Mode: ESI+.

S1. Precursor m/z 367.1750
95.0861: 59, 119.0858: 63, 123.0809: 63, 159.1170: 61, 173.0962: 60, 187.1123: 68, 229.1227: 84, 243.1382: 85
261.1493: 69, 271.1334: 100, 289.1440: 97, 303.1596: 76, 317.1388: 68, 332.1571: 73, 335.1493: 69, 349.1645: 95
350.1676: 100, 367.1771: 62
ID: Ion formula C19H27O7+; adduct and structure open. Retention 7.3 min.
Peak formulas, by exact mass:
95.0861: C7H11+
119.0858: C9H11+
123.0809: C8H11O+
159.1170: C12H15+
173.0962: C12H13O+ (loss of C7H14O6)
187.1123: C13H15O+ (loss of C6H12O6)
229.1227: C15H17O2+ (loss of C4H10O5)
243.1382: C16H19O2+ (loss of C3H8O5)
261.1493: C16H21O3+ (loss of C3H6O4)
271.1334: C17H19O3+ (loss of C2H8O4)
289.1440: C17H21O4+ (loss of C2H6O3)
303.1596: C18H23O4+ (loss of CH2O2 + H2O)
317.1388: C18H21O5+ (loss of CH6O2)
335.1493: C18H23O6+ (loss of CH4O)
367.1771: C19H27O7+ precursor

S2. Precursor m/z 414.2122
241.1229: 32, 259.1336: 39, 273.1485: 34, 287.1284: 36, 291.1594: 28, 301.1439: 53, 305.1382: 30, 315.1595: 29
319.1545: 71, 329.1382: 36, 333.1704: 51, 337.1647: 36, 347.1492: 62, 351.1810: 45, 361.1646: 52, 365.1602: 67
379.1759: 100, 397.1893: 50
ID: Likely formula C20H28O8 ([M+NH4]+, ion C20H32NO8+). Retention 7.3 min.
Peak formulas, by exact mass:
287.1284: C17H19O4+ (loss of C3H13NO4)
291.1594: C17H23O4+ (loss of C3H9NO4)
301.1439: C18H21O4+ (loss of C2H11NO4)
315.1595: C19H23O4+ (loss of CH9NO4)
319.1545: C18H23O5+ (loss of C2H9NO3)
333.1704: C19H25O5+ (loss of CH7NO3)
351.1810: C19H27O6+ (loss of CH5NO2)
365.1602: C19H25O7+ (loss of CH7NO)
379.1759: C20H27O7+ (loss of H2O + NH3)

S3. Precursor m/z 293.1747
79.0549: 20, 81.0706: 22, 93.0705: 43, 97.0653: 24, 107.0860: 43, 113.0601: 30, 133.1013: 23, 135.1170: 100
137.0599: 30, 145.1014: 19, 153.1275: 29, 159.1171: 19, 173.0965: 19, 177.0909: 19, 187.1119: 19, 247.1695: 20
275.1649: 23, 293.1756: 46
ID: Ion formula C17H25O4+; adduct and structure open. Retention 7.3 min.
Peak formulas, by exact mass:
79.0549: C6H7+
81.0706: C6H9+
93.0705: C7H9+
97.0653: C6H9O+ (loss of C11H16O3)
107.0860: C8H11+ (loss of C9H14O4)
113.0601: C6H9O2+ (loss of C11H16O2)
135.1170: C10H15+ (loss of C7H10O4)
137.0599: C8H9O2+ (loss of C9H16O2)
153.1275: C10H17O+ (loss of C7H8O3)
159.1171: C12H15+ (loss of C5H10O4)
173.0965: C12H13O+ (loss of C5H12O3)
177.0909: C11H13O2+ (loss of C6H12O2)
187.1119: C13H15O+ (loss of C4H10O3)
247.1695: C16H23O2+ (loss of CH2O2)
275.1649: C17H23O3+ (loss of H2O)
293.1756: C17H25O4+ precursor

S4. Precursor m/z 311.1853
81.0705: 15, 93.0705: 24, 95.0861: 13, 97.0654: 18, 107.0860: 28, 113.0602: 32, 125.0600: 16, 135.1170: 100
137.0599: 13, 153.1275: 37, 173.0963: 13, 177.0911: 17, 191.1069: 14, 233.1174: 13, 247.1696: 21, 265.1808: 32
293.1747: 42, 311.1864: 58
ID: Ion formula C17H27O5+; adduct and structure open. Retention 7.3 min.
Peak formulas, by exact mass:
81.0705: C6H9+
93.0705: C7H9+
95.0861: C7H11+
97.0654: C6H9O+
107.0860: C8H11+
113.0602: C6H9O2+ (loss of C11H18O3)
125.0600: C7H9O2+ (loss of C10H18O3)
135.1170: C10H15+ (loss of C7H12O5)
137.0599: C8H9O2+ (loss of C9H18O3)
153.1275: C10H17O+ (loss of C7H10O4)
177.0911: C11H13O2+ (loss of C6H14O3)
191.1069: C12H15O2+ (loss of C5H12O3)
233.1174: C14H17O3+ (loss of C3H10O2)
247.1696: C16H23O2+ (loss of CH2O2 + H2O)
265.1808: C16H25O3+ (loss of CH2O2)
311.1864: C17H27O5+ precursor

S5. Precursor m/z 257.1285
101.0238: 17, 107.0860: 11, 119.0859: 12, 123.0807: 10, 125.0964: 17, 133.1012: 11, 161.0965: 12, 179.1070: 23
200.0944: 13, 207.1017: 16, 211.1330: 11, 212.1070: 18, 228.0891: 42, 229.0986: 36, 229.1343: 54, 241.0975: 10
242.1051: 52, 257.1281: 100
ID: Ion formula C15H17N2O2+; adduct and structure open. Retention 7.3 min.
Peak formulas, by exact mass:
107.0860: C8H11+ (loss of C7H6N2O2)
119.0859: C9H11+ (loss of C6H6N2O2)
123.0807: C8H11O+ (loss of C7H6N2O)
125.0964: C8H13O+ (loss of C7H4N2O)
161.0965: C11H13O+ (loss of C4H4N2O)
179.1070: C11H15O2+ (loss of C4H2N2)
200.0944: C12H12N2O+•
212.1070: C14H14NO+ (loss of CH3NO)
229.0986: C13H13N2O2+ (loss of C2H4)
229.1343: C14H17N2O+ (loss of CO)
241.0975: C14H13N2O2+ (loss of CH4)
242.1051: C14H14N2O2+•
257.1281: C15H17N2O2+ precursor

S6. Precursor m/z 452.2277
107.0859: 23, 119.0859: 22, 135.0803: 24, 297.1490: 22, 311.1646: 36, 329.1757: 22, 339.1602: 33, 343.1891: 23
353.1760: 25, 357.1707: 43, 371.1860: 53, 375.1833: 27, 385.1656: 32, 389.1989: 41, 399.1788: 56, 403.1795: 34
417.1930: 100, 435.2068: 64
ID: Likely formula C23H30O8 ([M+NH4]+, ion C23H34NO8+). Retention 7.3 min.
Peak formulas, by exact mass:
107.0859: C8H11+
119.0859: C9H11+
135.0803: C9H11O+
311.1646: C20H23O3+ (loss of C3H11NO5)
329.1757: C20H25O4+ (loss of C3H9NO4)
339.1602: C21H23O4+ (loss of C2H11NO4)
353.1760: C22H25O4+ (loss of CH9NO4)
357.1707: C21H25O5+ (loss of C2H9NO3)
371.1860: C22H27O5+ (loss of CH7NO3)
385.1656: C22H25O6+ (loss of CH9NO2)
417.1930: C23H29O7+ (loss of H2O + NH3)

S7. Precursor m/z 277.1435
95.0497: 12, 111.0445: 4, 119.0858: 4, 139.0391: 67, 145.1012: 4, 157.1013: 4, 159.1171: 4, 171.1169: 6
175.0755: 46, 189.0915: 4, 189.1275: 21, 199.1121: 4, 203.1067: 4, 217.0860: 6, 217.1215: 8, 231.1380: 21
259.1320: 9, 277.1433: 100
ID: Ion formula C16H21O4+; adduct and structure open. Retention 7.4 min.
Peak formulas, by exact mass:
95.0497: C6H7O+ (loss of C10H14O3)
111.0445: C6H7O2+ (loss of C10H14O2)
119.0858: C9H11+ (loss of C7H10O4)
139.0391: C7H7O3+ (loss of C9H14O)
157.1013: C12H13+ (loss of C4H8O4)
159.1171: C12H15+ (loss of C4H6O4)
171.1169: C13H15+ (loss of C3H6O4)
175.0755: C11H11O2+ (loss of C5H10O2)
189.0915: C12H13O2+ (loss of C4H8O2)
189.1275: C13H17O+ (loss of C3H4O3)
199.1121: C14H15O+ (loss of C2H6O3)
203.1067: C13H15O2+ (loss of C3H6O2)
217.0860: C13H13O3+ (loss of C3H8O)
231.1380: C15H19O2+ (loss of CH2O2)
277.1433: C16H21O4+ precursor

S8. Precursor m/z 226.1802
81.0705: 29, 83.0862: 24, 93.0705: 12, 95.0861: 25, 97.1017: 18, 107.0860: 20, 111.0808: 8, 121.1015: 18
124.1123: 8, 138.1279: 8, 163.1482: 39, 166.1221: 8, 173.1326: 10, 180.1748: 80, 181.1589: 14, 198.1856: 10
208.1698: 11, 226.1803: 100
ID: Ion formula C13H24NO2+; adduct and structure open. Retention 7.4 min.
Chance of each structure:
9% 13-amino-13-oxotridecanoic acid, NC(=O)CCCCCCCCCCCC(=O)O as [M+H-H2O]+ (in silico)
3% azacyclotetradecane-2,14-dione, O=C1CCCCCCCCCCCC(=O)N1 as [M+H]+
3% 12-(methylamino)-12-oxododecanoic acid, CNC(=O)CCCCCCCCCCC(=O)O as [M+H-H2O]+
85% not listed
Peak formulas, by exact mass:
81.0705: C6H9+ (loss of C7H15NO2)
83.0862: C6H11+ (loss of C7H13NO2)
93.0705: C7H9+ (loss of C6H15NO2)
95.0861: C7H11+ (loss of C6H13NO2)
97.1017: C7H13+ (loss of C6H11NO2)
107.0860: C8H11+ (loss of C5H13NO2)
111.0808: C7H11O+ (loss of C6H13NO)
121.1015: C9H13+ (loss of C4H11NO2)
124.1123: C8H14N+ (loss of C5H10O2)
138.1279: C9H16N+ (loss of C4H8O2)
163.1482: C12H19+ (loss of CH5NO2)
173.1326: C13H17+ (loss of 2 H2O + NH3)
180.1748: C12H22N+ (loss of CH2O2)
181.1589: C12H21O+ (loss of CH3NO)
198.1856: C12H24NO+ (loss of CO)
208.1698: C13H22NO+ (loss of H2O)
226.1803: C13H24NO2+ precursor

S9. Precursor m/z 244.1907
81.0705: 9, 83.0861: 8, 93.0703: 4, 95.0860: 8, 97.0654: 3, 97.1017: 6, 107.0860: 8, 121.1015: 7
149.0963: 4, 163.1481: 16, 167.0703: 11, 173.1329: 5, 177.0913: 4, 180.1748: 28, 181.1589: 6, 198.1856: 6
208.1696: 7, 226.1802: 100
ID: Likely formula C13H25NO3 ([M+H]+, ion C13H26NO3+). Retention 7.4 min.
Chance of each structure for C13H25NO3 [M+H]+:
21% 13-amino-13-oxotridecanoic acid, NC(=O)CCCCCCCCCCCC(=O)O (in silico)
79% not listed
Peak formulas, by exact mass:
81.0705: C6H9+ (loss of C7H17NO3)
83.0861: C6H11+ (loss of C7H15NO3)
95.0860: C7H11+ (loss of C6H15NO3)
97.1017: C7H13+ (loss of C6H13NO3)
107.0860: C8H11+ (loss of C5H15NO3)
121.1015: C9H13+ (loss of C4H13NO3)
163.1481: C12H19+ (loss of CH7NO3)
173.1329: C13H17+ (loss of H9NO3)
180.1748: C12H22N+ (loss of CH2O2 + H2O)
181.1589: C12H21O+ (loss of CH5NO2)
198.1856: C12H24NO+ (loss of CH2O2)
208.1696: C13H22NO+ (loss of 2 H2O)
226.1802: C13H24NO2+ (loss of H2O)

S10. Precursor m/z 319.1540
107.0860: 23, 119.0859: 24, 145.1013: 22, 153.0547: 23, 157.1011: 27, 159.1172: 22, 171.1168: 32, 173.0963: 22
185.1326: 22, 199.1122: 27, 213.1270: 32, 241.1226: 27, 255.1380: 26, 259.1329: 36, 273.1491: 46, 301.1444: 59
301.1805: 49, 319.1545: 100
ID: Ion formula C18H23O5+; adduct and structure open. Retention 7.5 min.
Chance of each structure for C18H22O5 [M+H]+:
7% Laurycolactone A, CC1=CC(=O)C2(C)C1CC(=O)C1(C)C3C(=O)OC(C3C)C(O)C21
3% CC12OC34CC5CC3C3OC(=O)CC6CCCC(O1)(C4C5)C63O2
90% not listed
Peak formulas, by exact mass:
107.0860: C8H11+
119.0859: C9H11+
153.0547: C8H9O3+ (loss of C10H14O2)
157.1011: C12H13+ (loss of C6H10O5)
159.1172: C12H15+ (loss of C6H8O5)
171.1168: C13H15+ (loss of C5H8O5)
173.0963: C12H13O+ (loss of C6H10O4)
185.1326: C14H17+ (loss of C4H6O5)
199.1122: C14H15O+ (loss of C4H8O4)
241.1226: C16H17O2+ (loss of C2H6O3)
255.1380: C17H19O2+ (loss of CH2O2 + H2O)
273.1491: C17H21O3+ (loss of CH2O2)
301.1444: C18H21O4+ (loss of H2O)
319.1545: C18H23O5+ precursor

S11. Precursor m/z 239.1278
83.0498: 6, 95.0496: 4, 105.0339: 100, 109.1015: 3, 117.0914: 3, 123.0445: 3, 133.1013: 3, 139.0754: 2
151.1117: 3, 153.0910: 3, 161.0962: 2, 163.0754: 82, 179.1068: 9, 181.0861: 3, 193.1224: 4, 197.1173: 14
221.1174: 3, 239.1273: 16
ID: Likely formula C13H18O4 ([M+H]+, ion C13H19O4+). Retention 7.5 min.
Peak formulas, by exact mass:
83.0498: C5H7O+ (loss of C8H12O3)
105.0339: C7H5O+ (loss of C6H14O3)
163.0754: C10H11O2+ (loss of C3H8O2)
179.1068: C11H15O2+ (loss of C2H4O2)
197.1173: C11H17O3+ (loss of C2H2O)
239.1273: C13H19O4+ precursor

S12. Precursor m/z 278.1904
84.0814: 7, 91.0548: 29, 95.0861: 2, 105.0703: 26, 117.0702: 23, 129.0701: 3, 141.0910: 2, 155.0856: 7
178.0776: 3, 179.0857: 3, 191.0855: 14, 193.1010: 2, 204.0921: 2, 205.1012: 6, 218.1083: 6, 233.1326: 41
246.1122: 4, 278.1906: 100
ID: Ion formula C20H24N+; adduct and structure open. Likely class: Dibenzocycloheptenes. Retention 7.6 min.
Peak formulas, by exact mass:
84.0814: C5H10N+ (loss of C15H14)
91.0548: C7H7+ (loss of C13H17N)
95.0861: C7H11+ (loss of C13H13N)
105.0703: C8H9+ (loss of C12H15N)
117.0702: C9H9+ (loss of C11H15N)
129.0701: C10H9+ (loss of C10H15N)
155.0856: C12H11+ (loss of C8H13N)
179.0857: C14H11+ (loss of C6H13N)
191.0855: C15H11+ (loss of C5H13N)
193.1010: C15H13+ (loss of C5H11N)
205.1012: C16H13+ (loss of C4H11N)
233.1326: C18H17+ (loss of C2H7N)
278.1906: C20H24N+ precursor

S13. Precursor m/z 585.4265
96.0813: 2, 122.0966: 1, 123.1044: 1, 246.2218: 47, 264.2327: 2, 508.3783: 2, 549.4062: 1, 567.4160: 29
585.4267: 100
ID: Ion formula C35H57N2O5+; adduct and structure open. Retention 7.6 min.
Peak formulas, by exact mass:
96.0813: C6H10N+
246.2218: C17H28N+
585.4267: C35H57N2O5+ precursor

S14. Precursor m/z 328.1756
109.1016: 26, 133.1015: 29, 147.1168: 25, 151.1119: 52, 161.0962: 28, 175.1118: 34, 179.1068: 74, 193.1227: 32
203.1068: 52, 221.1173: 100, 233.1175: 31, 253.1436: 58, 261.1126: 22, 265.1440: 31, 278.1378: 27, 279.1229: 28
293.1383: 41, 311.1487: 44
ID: Ion formula C16H26NO6+; adduct and structure open. Retention 7.6 min.
Peak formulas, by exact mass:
109.1016: C8H13+
147.1168: C11H15+ (loss of C5H11NO6)
151.1119: C10H15O+ (loss of C6H11NO5)
161.0962: C11H13O+ (loss of C5H13NO5)
175.1118: C12H15O+ (loss of C4H11NO5)
179.1068: C11H15O2+ (loss of C5H11NO4)
193.1227: C12H17O2+ (loss of C4H9NO4)
203.1068: C13H15O2+ (loss of C3H11NO4)
221.1173: C13H17O3+ (loss of C3H9NO3)
233.1175: C14H17O3+ (loss of C2H9NO3)
253.1436: C14H21O4+ (loss of C2H5NO2)
261.1126: C15H17O4+ (loss of CH9NO2)
265.1440: C15H21O4+ (loss of CH5NO2)
279.1229: C15H19O5+ (loss of CH7NO)

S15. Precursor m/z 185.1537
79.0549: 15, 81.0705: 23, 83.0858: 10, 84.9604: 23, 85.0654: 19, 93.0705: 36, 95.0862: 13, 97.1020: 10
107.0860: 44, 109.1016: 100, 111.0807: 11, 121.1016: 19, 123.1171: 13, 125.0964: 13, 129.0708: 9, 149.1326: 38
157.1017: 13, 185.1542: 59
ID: Likely formula C11H20O2 ([M+H]+, ion C11H21O2+). Retention 7.6 min.
Peak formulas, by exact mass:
79.0549: C6H7+ (loss of C5H14O2)
81.0705: C6H9+ (loss of C5H12O2)
83.0858: C6H11+ (loss of C5H10O2)
85.0654: C5H9O+ (loss of C6H12O)
93.0705: C7H9+ (loss of C4H12O2)
95.0862: C7H11+ (loss of C4H10O2)
97.1020: C7H13+ (loss of C4H8O2)
107.0860: C8H11+ (loss of C3H10O2)
109.1016: C8H13+ (loss of C3H8O2)
111.0807: C7H11O+ (loss of C4H10O)
121.1016: C9H13+ (loss of C2H8O2)
123.1171: C9H15+ (loss of C2H6O2)
125.0964: C8H13O+ (loss of C3H8O)
149.1326: C11H17+ (loss of 2 H2O)
185.1542: C11H21O2+ precursor

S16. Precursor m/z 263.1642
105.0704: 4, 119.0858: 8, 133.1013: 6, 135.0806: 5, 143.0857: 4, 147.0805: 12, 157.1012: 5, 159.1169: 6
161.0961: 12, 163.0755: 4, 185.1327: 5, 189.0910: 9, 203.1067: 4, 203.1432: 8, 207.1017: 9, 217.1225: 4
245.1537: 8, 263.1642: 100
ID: Ion formula C16H23O3+; adduct and structure open. Retention 7.6 min.
Peak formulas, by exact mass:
105.0704: C8H9+ (loss of C8H14O3)
119.0858: C9H11+ (loss of C7H12O3)
135.0806: C9H11O+ (loss of C7H12O2)
143.0857: C11H11+ (loss of C5H12O3)
147.0805: C10H11O+ (loss of C6H12O2)
157.1012: C12H13+ (loss of C4H10O3)
159.1169: C12H15+ (loss of C4H8O3)
161.0961: C11H13O+ (loss of C5H10O2)
163.0755: C10H11O2+ (loss of C6H12O)
185.1327: C14H17+ (loss of C2H6O3)
189.0910: C12H13O2+ (loss of C4H10O)
203.1067: C13H15O2+ (loss of C3H8O)
203.1432: C14H19O+ (loss of C2H4O2)
207.1017: C12H15O3+ (loss of C4H8)
217.1225: C14H17O2+ (loss of C2H6O)
245.1537: C16H21O2+ (loss of H2O)
263.1642: C16H23O3+ precursor

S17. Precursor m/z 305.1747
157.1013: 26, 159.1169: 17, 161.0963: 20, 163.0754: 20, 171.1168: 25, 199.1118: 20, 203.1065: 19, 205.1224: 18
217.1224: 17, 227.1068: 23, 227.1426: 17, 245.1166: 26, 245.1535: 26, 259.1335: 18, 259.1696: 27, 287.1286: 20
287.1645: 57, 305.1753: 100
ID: Ion formula C18H25O4+; adduct and structure open. Retention 7.6 min.
Peak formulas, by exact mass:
157.1013: C12H13+ (loss of C6H12O4)
159.1169: C12H15+ (loss of C6H10O4)
161.0963: C11H13O+ (loss of C7H12O3)
163.0754: C10H11O2+ (loss of C8H14O2)
171.1168: C13H15+ (loss of C5H10O4)
199.1118: C14H15O+ (loss of C4H10O3)
203.1065: C13H15O2+ (loss of C5H10O2)
205.1224: C13H17O2+ (loss of C5H8O2)
217.1224: C14H17O2+ (loss of C4H8O2)
227.1068: C15H15O2+ (loss of C3H10O2)
259.1335: C16H19O3+ (loss of C2H6O)
259.1696: C17H23O2+ (loss of CH2O2)
287.1645: C18H23O3+ (loss of H2O)
305.1753: C18H25O4+ precursor

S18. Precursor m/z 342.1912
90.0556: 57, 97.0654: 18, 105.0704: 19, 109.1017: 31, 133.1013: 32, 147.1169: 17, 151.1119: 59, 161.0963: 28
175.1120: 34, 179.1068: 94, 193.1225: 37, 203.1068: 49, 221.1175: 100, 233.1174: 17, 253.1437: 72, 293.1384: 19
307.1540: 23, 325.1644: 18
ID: Ion formula C17H28NO6+; adduct and structure open. Retention 7.7 min.
Peak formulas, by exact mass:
90.0556: C3H8NO2+
97.0654: C6H9O+
105.0704: C8H9+
109.1017: C8H13+
147.1169: C11H15+ (loss of C6H13NO6)
151.1119: C10H15O+ (loss of C7H13NO5)
161.0963: C11H13O+ (loss of C6H15NO5)
175.1120: C12H15O+ (loss of C5H13NO5)
179.1068: C11H15O2+ (loss of C6H13NO4)
193.1225: C12H17O2+ (loss of C5H11NO4)
221.1175: C13H17O3+ (loss of C4H11NO3)
233.1174: C14H17O3+ (loss of C3H11NO3)
253.1437: C14H21O4+ (loss of C3H7NO2)

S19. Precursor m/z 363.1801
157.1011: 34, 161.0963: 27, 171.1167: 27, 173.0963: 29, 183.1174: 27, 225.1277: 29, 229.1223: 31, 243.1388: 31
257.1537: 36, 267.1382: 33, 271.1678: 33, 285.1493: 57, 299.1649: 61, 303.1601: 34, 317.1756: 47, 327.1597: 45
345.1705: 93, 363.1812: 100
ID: Ion formula C20H27O6+; adduct and structure open. Retention 7.7 min.
Peak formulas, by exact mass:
157.1011: C12H13+
161.0963: C11H13O+
171.1167: C13H15+ (loss of C7H12O6)
173.0963: C12H13O+ (loss of C8H14O5)
183.1174: C14H15+ (loss of C6H12O6)
225.1277: C16H17O+ (loss of C4H10O5)
229.1223: C15H17O2+ (loss of C5H10O4)
243.1388: C16H19O2+ (loss of C4H8O4)
257.1537: C17H21O2+ (loss of C3H6O4)
267.1382: C18H19O2+ (loss of C2H8O4)
285.1493: C18H21O3+ (loss of C2H6O3)
299.1649: C19H23O3+ (loss of CH2O2 + H2O)
303.1601: C18H23O4+ (loss of C2H4O2)
317.1756: C19H25O4+ (loss of CH2O2)
327.1597: C20H23O4+ (loss of 2 H2O)
345.1705: C20H25O5+ (loss of H2O)
363.1812: C20H27O6+ precursor

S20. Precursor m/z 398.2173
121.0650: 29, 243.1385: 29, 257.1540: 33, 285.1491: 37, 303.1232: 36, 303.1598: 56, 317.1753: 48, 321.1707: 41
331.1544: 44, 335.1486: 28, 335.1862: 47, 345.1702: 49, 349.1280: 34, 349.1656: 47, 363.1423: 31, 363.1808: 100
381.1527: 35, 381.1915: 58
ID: Likely formula C20H28O7 ([M+NH4]+, ion C20H32NO7+). Retention 7.7 min.
Peak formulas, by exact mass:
121.0650: C8H9O+
257.1540: C17H21O2+ (loss of C3H11NO5)
285.1491: C18H21O3+ (loss of C2H11NO4)
303.1232: C17H19O5+ (loss of C3H13NO2)
303.1598: C18H23O4+ (loss of C2H9NO3)
317.1753: C19H25O4+ (loss of CH7NO3)
321.1707: C18H25O5+ (loss of C2H7NO2)
331.1544: C19H23O5+ (loss of CH9NO2)
335.1862: C19H27O5+ (loss of CH5NO2)
345.1702: C20H25O5+ (loss of 2 H2O + NH3)
349.1656: C19H25O6+ (loss of CH7NO)
363.1808: C20H27O6+ (loss of H2O + NH3)
381.1915: C20H29O7+ (loss of NH3)

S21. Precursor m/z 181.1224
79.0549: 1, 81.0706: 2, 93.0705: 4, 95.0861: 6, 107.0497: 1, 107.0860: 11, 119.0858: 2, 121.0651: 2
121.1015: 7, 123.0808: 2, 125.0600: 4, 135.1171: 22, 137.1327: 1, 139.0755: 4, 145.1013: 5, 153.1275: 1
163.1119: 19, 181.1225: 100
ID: Level 2: Dihydroactinidiolide | C11H16O2 | [M+H]+ | CC1(C)CCCC2(C)OC(=O)C=C12. Retention 7.8 min.
Peak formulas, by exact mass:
79.0549: C6H7+ (loss of C5H10O2)
81.0706: C6H9+ (loss of C5H8O2)
93.0705: C7H9+ (loss of C4H8O2)
95.0861: C7H11+ (loss of C4H6O2)
107.0497: C7H7O+ (loss of C4H10O)
107.0860: C8H11+ (loss of C3H6O2)
119.0858: C9H11+ (loss of C2H6O2)
121.0651: C8H9O+ (loss of C3H8O)
121.1015: C9H13+ (loss of C2H4O2)
123.0808: C8H11O+ (loss of C3H6O)
125.0600: C7H9O2+ (loss of C4H8)
135.1171: C10H15+ (loss of CH2O2)
137.1327: C10H17+ (loss of CO2)
139.0755: C8H11O2+ (loss of C3H6)
153.1275: C10H17O+ (loss of CO)
163.1119: C11H15O+ (loss of H2O)
181.1225: C11H17O2+ precursor

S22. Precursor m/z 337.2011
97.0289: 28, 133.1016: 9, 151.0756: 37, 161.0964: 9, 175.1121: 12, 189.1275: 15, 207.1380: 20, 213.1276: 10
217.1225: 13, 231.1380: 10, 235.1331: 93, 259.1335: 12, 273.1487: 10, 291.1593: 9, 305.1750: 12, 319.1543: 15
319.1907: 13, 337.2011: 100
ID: Likely formula C19H28O5 ([M+H]+, ion C19H29O5+). Retention 7.8 min.
Peak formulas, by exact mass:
97.0289: C5H5O2+
151.0756: C9H11O2+ (loss of C10H18O3)
161.0964: C11H13O+ (loss of C8H16O4)
175.1121: C12H15O+ (loss of C7H14O4)
189.1275: C13H17O+ (loss of C6H12O4)
207.1380: C13H19O2+ (loss of C6H10O3)
217.1225: C14H17O2+ (loss of C5H12O3)
231.1380: C15H19O2+ (loss of C4H10O3)
235.1331: C14H19O3+ (loss of C5H10O2)
259.1335: C16H19O3+ (loss of C3H10O2)
273.1487: C17H21O3+ (loss of C2H8O2)
291.1593: C17H23O4+ (loss of C2H6O)
305.1750: C18H25O4+ (loss of CH4O)
319.1907: C19H27O4+ (loss of H2O)
337.2011: C19H29O5+ precursor

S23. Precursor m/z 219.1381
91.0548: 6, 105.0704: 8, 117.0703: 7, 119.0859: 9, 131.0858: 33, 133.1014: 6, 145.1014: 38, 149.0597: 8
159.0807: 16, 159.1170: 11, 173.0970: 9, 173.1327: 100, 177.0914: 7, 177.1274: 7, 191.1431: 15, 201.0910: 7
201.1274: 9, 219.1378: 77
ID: Ion formula C14H19O2+; adduct and structure open. Retention 7.8 min.
Peak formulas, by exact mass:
91.0548: C7H7+ (loss of C7H12O2)
105.0704: C8H9+ (loss of C6H10O2)
117.0703: C9H9+ (loss of C5H10O2)
119.0859: C9H11+ (loss of C5H8O2)
131.0858: C10H11+ (loss of C4H8O2)
149.0597: C9H9O2+ (loss of C5H10)
159.0807: C11H11O+ (loss of C3H8O)
159.1170: C12H15+ (loss of C2H4O2)
173.0970: C12H13O+ (loss of C2H6O)
173.1327: C13H17+ (loss of CH2O2)
177.0914: C11H13O2+ (loss of C3H6)
177.1274: C12H17O+ (loss of C2H2O)
191.1431: C13H19O+ (loss of CO)
201.1274: C14H17O+ (loss of H2O)
219.1378: C14H19O2+ precursor

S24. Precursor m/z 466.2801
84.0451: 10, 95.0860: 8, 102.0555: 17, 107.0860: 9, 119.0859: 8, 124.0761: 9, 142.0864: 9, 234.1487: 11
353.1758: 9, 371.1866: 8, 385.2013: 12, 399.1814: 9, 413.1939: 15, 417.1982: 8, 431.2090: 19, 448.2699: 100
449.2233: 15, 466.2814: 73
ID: Ion formula C25H40NO7+; adduct and structure open. Retention 7.9 min.
Peak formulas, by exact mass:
84.0451: C4H6NO+
95.0860: C7H11+
102.0555: C4H8NO2+
107.0860: C8H11+
119.0859: C9H11+
124.0761: C7H10NO+
142.0864: C7H12NO2+
353.1758: C22H25O4+ (loss of C3H15NO3)
371.1866: C22H27O5+ (loss of C3H13NO2)
448.2699: C25H38NO6+ (loss of H2O)
466.2814: C25H40NO7+ precursor

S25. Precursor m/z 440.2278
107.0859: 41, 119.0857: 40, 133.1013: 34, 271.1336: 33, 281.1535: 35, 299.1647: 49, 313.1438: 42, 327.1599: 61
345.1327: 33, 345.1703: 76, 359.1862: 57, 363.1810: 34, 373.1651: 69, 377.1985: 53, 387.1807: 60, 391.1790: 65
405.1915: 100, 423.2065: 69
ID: Likely formula C22H30O8 ([M+NH4]+, ion C22H34NO8+). Retention 7.9 min.
Peak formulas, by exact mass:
107.0859: C8H11+
119.0857: C9H11+
299.1647: C19H23O3+ (loss of C3H11NO5)
313.1438: C19H21O4+ (loss of C3H13NO4)
327.1599: C20H23O4+ (loss of C2H11NO4)
345.1703: C20H25O5+ (loss of C2H9NO3)
359.1862: C21H27O5+ (loss of CH7NO3)
363.1810: C20H27O6+ (loss of C2H7NO2)
373.1651: C21H25O6+ (loss of CH9NO2)
387.1807: C22H27O6+ (loss of 2 H2O + NH3)
405.1915: C22H29O7+ (loss of H2O + NH3)

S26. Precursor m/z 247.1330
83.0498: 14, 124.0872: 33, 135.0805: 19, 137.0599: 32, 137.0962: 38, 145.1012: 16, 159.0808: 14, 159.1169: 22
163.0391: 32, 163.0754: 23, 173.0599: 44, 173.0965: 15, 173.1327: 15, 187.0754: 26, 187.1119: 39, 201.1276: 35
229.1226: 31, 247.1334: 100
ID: Ion formula C15H19O3+; adduct and structure open. Retention 7.9 min.
Peak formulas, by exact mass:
83.0498: C5H7O+ (loss of C10H12O2)
135.0805: C9H11O+ (loss of C6H8O2)
137.0599: C8H9O2+ (loss of C7H10O)
137.0962: C9H13O+ (loss of C6H6O2)
159.0808: C11H11O+ (loss of C4H8O2)
159.1169: C12H15+ (loss of C3H4O3)
163.0391: C9H7O3+ (loss of C6H12)
163.0754: C10H11O2+ (loss of C5H8O)
173.0599: C11H9O2+ (loss of C4H10O)
173.0965: C12H13O+ (loss of C3H6O2)
173.1327: C13H17+ (loss of C2H2O3)
187.0754: C12H11O2+ (loss of C3H8O)
187.1119: C13H15O+ (loss of C2H4O2)
201.1276: C14H17O+ (loss of CH2O2)
229.1226: C15H17O2+ (loss of H2O)
247.1334: C15H19O3+ precursor

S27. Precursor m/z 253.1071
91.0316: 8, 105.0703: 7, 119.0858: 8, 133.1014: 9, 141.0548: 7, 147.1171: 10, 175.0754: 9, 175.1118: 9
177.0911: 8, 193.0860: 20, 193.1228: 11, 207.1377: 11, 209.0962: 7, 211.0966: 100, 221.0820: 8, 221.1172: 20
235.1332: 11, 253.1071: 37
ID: Ion formula C13H17O5+; adduct and structure open. Retention 7.9 min.
Peak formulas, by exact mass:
105.0703: C8H9+ (loss of C5H8O5)
119.0858: C9H11+ (loss of C4H6O5)
141.0548: C7H9O3+ (loss of C6H8O2)
147.1171: C11H15+ (loss of C2H2O5)
175.0754: C11H11O2+ (loss of C2H6O3)
175.1118: C12H15O+ (loss of CH2O4)
177.0911: C11H13O2+ (loss of C2H4O3)
193.0860: C11H13O3+ (loss of C2H4O2)
211.0966: C11H15O4+ (loss of C2H2O)
221.0820: C12H13O4+ (loss of CH4O)
253.1071: C13H17O5+ precursor

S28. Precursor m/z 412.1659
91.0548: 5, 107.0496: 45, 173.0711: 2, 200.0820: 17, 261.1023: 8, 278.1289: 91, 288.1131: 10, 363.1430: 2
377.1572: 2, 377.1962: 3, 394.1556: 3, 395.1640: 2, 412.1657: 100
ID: [M+H]+, C25H21N3O3, c1cc(CC(=O)Nc2ncc(-c3ccc(O)cc3)nc2Cc2ccccc2)ccc1O, Coelenteramide [level 2] Stereochemistry is not determined. Retention 7.9 min.
Peak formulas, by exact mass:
91.0548: C7H7+ benzyl/tropylium
107.0496: C7H7O+ hydroxybenzyl
200.0820: C11H10N3O+
261.1023: C17H13N2O+ (piece *c1ncc(-c2ccc(O)cc2)nc1Cc1ccccc1)
278.1289: C17H16N3O+ (piece *Nc1ncc(-c2ccc(O)cc2)nc1Cc1ccccc1)
394.1556: C25H20N3O2+ (loss of H2O)
412.1657: C25H22N3O3+ precursor

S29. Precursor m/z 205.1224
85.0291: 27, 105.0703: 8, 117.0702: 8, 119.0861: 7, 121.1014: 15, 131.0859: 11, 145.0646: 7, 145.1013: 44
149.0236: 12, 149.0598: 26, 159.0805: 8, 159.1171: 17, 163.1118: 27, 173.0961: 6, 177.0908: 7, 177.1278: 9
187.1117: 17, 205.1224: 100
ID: Ion formula C13H17O2+; adduct and structure open. Retention 7.9 min.
Peak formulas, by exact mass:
85.0291: C4H5O2+ (loss of C9H12)
105.0703: C8H9+ (loss of C5H8O2)
117.0702: C9H9+ (loss of C4H8O2)
119.0861: C9H11+ (loss of C4H6O2)
121.1014: C9H13+ (loss of C4H4O2)
131.0859: C10H11+ (loss of C3H6O2)
145.0646: C10H9O+ (loss of C3H8O)
149.0598: C9H9O2+ (loss of C4H8)
159.0805: C11H11O+ (loss of C2H6O)
159.1171: C12H15+ (loss of CH2O2)
163.1118: C11H15O+ (loss of C2H2O)
173.0961: C12H13O+ (loss of CH4O)
177.0908: C11H13O2+ (loss of C2H4)
177.1278: C12H17O+ (loss of CO)
187.1117: C13H15O+ (loss of H2O)
205.1224: C13H17O2+ precursor

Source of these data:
Source given for the study: environmental samples
MS platform: Q Exactive
Preparation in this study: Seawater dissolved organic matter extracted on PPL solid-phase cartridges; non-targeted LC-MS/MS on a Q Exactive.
Extract: PPL solid-phase extraction
Setting: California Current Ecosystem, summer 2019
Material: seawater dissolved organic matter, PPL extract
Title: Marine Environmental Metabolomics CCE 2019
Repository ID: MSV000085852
